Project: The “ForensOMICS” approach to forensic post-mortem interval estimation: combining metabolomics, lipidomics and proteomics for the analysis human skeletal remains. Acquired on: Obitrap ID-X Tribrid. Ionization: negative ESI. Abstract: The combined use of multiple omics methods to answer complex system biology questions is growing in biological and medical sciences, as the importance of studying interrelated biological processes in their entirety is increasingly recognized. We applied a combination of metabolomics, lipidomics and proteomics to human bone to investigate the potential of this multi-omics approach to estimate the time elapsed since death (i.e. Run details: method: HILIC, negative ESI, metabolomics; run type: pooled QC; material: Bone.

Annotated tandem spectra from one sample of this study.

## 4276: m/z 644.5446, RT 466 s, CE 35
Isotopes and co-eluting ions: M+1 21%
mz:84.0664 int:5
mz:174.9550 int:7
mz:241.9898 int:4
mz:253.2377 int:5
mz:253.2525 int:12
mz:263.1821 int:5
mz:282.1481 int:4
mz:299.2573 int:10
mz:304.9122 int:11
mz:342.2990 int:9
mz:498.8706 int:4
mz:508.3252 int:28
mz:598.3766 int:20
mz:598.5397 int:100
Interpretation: The ion is C37H74NO7-. Likely class: Sphingolipids. (p = 0.99).
Peak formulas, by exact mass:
  253.2525: C17H33O-
  263.1821: C20H23-
  299.2573: C18H35O3-
  342.2990: C20H40NO3-
  598.5397: C36H72NO5- (CH2O2 lost)

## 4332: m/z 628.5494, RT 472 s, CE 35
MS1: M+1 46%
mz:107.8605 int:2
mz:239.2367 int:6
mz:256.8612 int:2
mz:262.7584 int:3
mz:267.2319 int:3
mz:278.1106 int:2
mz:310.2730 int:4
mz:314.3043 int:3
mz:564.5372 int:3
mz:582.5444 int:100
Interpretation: The ion is C37H74NO6-. Likely class: Sphingolipids. (p = 1.00).
Peak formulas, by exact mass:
  239.2367: C16H31O-
  310.2730: C19H36NO2-
  582.5444: C36H72NO4- (CH2O2 lost)

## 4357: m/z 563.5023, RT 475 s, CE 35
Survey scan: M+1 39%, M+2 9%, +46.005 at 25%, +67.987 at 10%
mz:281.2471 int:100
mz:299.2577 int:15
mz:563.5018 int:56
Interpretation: The ion is C36H67O4-. Likely class: Fatty Acyls. (p = 0.96).
Peak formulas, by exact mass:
  281.2471: C18H33O2-
  299.2577: C18H35O3-
  563.5018: precursor

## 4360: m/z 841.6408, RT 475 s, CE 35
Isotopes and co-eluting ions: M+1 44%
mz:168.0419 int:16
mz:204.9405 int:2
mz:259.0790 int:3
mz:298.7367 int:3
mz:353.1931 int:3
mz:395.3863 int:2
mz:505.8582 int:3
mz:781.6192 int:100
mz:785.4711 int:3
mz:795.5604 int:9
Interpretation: The ion is C47H90N2O8P-. (p = 0.99).
Peak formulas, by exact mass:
  168.0419: C4H11NO4P-
  781.6192: C45H86N2O6P- (C2H4O2 lost)

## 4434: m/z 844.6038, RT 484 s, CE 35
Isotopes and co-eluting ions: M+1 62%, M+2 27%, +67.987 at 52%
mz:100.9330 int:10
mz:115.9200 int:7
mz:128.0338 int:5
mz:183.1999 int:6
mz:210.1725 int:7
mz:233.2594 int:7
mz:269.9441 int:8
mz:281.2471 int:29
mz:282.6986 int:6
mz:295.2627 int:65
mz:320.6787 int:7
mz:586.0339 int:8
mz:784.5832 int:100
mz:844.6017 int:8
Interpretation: PC 18:1_19:1, C45H86NO8P, [M+HCOO]-; phosphatidylcholine by its class-specific fragments. Chain lengths come from the fragments; sn-positions and double-bond positions are open.
Peak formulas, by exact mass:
  128.0338: C5H6NO3-
  281.2471: C18H33O2-
  295.2627: C19H35O2-
  784.5832: C44H83NO8P- (C2H4O2 lost)
  844.6017: precursor

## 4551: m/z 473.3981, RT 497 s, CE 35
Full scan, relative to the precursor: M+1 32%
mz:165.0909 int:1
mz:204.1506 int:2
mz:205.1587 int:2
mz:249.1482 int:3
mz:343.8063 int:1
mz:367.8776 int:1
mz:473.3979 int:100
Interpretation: Likely formula C31H54O3 ([M-H]-, ion C31H53O3-). Likely class: Benzene and substituted derivatives. (p = 0.98).
Peak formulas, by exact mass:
  165.0909: C10H13O2-
  205.1587: C14H21O-
  249.1482: C15H21O3-
  473.3979: precursor
Ranked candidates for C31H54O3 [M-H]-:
  hexadecyl 3,5-ditert-butyl-4-hydroxybenzoate, CCCCCCCCCCCCCCCCOC(=O)c1cc(C(C)(C)C)c(O)c(C(C)(C)C)c1: 0.46
  hexadecyl 3,5-dibutyl-4-hydroxybenzoate, CCCCCCCCCCCCCCCCOC(=O)c1cc(CCCC)c(O)c(CCCC)c1: 0.12
  hexadecyl 4-hydroxy-3,5-bis(2-methylpropyl)benzoate, CCCCCCCCCCCCCCCCOC(=O)c1cc(CC(C)C)c(O)c(CC(C)C)c1: 0.04
  something else: 0.38

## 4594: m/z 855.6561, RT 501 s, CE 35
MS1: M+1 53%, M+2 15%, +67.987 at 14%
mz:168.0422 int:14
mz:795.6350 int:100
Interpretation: Likely formula C47H91N2O6P ([M+HCOO]-, ion C48H92N2O8P-). Likely class: Sphingolipids. (p = 0.99).
Peak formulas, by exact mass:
  168.0422: C4H11NO4P-
  795.6350: C46H88N2O6P- (C2H4O2 lost)

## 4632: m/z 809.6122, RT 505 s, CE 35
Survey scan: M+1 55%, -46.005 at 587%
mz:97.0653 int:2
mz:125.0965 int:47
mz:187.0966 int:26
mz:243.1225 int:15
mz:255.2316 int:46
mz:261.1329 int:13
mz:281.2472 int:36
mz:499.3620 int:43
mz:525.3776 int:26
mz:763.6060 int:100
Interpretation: The ion is C47H85O10-. Likely class: Glycerolipids. (p = 1.00).
Peak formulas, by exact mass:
  125.0965: C8H13O-
  187.0966: C9H15O4-
  243.1225: C12H19O5-
  255.2316: C16H31O2-
  261.1329: C12H21O6-
  281.2472: C18H33O2-
  499.3620: C28H51O7-
  525.3776: C30H53O7-
  763.6060: C46H83O8- (CH2O2 lost)

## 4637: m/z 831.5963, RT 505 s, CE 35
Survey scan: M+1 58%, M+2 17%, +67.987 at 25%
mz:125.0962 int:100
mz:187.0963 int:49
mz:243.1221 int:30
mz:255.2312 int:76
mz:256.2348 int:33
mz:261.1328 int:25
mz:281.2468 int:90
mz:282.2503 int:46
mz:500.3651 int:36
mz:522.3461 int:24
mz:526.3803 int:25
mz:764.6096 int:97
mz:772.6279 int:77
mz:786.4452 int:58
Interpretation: The ion is C47H84NaO10-. Another ion of the same compound would help confirm this. (p = 0.98).
Peak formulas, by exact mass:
  125.0962: C8H13O-
  255.2312: C16H31O2-

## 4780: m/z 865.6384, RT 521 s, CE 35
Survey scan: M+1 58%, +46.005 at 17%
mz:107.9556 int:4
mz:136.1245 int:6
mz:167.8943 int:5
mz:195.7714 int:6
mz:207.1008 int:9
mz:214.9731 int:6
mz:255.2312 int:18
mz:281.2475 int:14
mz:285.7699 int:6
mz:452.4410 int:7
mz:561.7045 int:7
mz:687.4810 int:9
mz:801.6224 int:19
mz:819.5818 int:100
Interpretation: The ion is C47H91N2NaO8P-. Another ion of the same compound would help confirm this. (p = 0.96).
Peak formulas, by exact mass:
  255.2312: C16H31O2-
  801.6224: C46H87N2NaO5P- (CH2O2 + H2O lost)
  819.5818: C46H85NaO8P- (CH6N2 lost)

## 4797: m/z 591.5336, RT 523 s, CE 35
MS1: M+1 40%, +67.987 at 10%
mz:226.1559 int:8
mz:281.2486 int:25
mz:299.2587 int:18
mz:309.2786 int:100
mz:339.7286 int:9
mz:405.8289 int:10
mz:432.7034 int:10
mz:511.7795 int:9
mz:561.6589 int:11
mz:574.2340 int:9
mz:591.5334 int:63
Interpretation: The ion is C38H71O4-. Likely class: Fatty Acyls. (p = 0.99).
Peak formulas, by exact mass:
  281.2486: C18H33O2-
  299.2587: C18H35O3-
  309.2786: C20H37O2-
  591.5334: precursor

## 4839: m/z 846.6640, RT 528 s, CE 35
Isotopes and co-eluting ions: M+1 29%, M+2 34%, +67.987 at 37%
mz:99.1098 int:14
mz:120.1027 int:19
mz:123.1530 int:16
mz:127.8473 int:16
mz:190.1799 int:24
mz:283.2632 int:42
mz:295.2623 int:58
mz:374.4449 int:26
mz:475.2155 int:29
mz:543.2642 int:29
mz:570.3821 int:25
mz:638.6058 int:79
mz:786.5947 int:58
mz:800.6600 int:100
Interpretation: The ion is C47H92NO11-. (p = 0.98).
Peak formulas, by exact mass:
  120.1027: C5H14NO2-
  190.1799: C10H24NO2-
  283.2632: C18H35O2-
  295.2623: C19H35O2-
  570.3821: C27H56NO11-
  638.6058: C40H80NO4-
  800.6600: C46H90NO9- (CH2O2 lost)
